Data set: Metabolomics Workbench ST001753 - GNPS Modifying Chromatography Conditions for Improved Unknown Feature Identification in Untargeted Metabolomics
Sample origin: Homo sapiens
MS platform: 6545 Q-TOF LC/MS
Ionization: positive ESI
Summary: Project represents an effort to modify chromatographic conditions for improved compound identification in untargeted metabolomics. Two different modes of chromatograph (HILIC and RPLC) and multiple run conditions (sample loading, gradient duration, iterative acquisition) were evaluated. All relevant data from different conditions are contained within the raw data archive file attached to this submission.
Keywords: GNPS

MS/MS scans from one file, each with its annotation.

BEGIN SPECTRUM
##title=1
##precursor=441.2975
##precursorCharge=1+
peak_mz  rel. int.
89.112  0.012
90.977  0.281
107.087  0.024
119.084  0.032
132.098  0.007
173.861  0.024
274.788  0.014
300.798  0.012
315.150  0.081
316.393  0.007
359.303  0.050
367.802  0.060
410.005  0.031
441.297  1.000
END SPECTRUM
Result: Unknown.

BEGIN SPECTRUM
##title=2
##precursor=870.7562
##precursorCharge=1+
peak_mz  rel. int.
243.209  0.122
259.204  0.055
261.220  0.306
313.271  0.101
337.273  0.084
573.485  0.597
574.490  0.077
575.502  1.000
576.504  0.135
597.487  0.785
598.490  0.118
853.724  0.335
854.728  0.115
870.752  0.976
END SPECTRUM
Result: Level 3: TG 52:5 | C55H96O6 | [M+NH4]+. Sum composition; the individual chains are not resolved.
Annotated peaks: 243.209: C18H27+; 259.204: C18H27O+; 261.220: C18H29O+; 337.273: C21H37O3+; 573.485: C37H65O4+; 575.502: C37H67O4+; 597.487: C39H65O4+; 853.724: C55H97O6+ (NH3 lost); 870.752: C55H100NO6+ (precursor)

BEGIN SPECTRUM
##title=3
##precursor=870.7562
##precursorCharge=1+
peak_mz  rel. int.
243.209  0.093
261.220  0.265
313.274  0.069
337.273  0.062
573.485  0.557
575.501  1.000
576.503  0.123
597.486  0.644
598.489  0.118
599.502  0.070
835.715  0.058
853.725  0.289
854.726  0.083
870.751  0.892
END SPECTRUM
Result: Level 3: TG 52:5 | C55H96O6 | [M+NH4]+.
Annotated peaks: 261.220: C18H29O+; 313.274: C19H37O3+; 337.273: C21H37O3+; 573.485: C37H65O4+; 575.501: C37H67O4+; 597.486: C39H65O4+; 599.502: C39H67O4+; 835.715: C55H95O5+ (H2O + NH3 lost); 853.725: C55H97O6+ (NH3 lost); 870.751: C55H100NO6+ (precursor)

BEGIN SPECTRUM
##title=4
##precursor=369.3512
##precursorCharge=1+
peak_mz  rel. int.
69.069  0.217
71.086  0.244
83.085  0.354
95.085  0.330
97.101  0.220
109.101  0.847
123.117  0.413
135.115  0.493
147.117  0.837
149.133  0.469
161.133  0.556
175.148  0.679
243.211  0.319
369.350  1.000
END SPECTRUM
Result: The ion is C27H45+. Class: Steroids and steroid derivatives.
Annotated peaks: 69.069: C5H9+; 71.086: C5H11+; 83.085: C6H11+; 95.085: C7H11+; 97.101: C7H13+; 109.101: C8H13+; 123.117: C9H15+; 147.117: C11H15+; 149.133: C11H17+; 161.133: C12H17+; 175.148: C13H19+ (C14H26 lost); 243.211: C18H27+ (C9H18 lost); 369.350: C27H45+ (precursor)

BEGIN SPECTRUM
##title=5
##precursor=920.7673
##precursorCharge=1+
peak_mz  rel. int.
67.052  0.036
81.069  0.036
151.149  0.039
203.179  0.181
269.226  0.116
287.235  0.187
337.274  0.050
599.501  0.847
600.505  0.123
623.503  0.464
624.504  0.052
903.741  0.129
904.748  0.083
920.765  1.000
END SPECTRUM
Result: Level 3: TG 56:8 | C59H98O6 | [M+NH4]+.
Annotated peaks: 81.069: C6H9+; 203.179: C15H23+; 269.226: C20H29+; 599.501: C39H67O4+; 623.503: C41H67O4+; 903.741: C59H99O6+ (NH3 lost); 920.765: C59H102NO6+ (precursor)
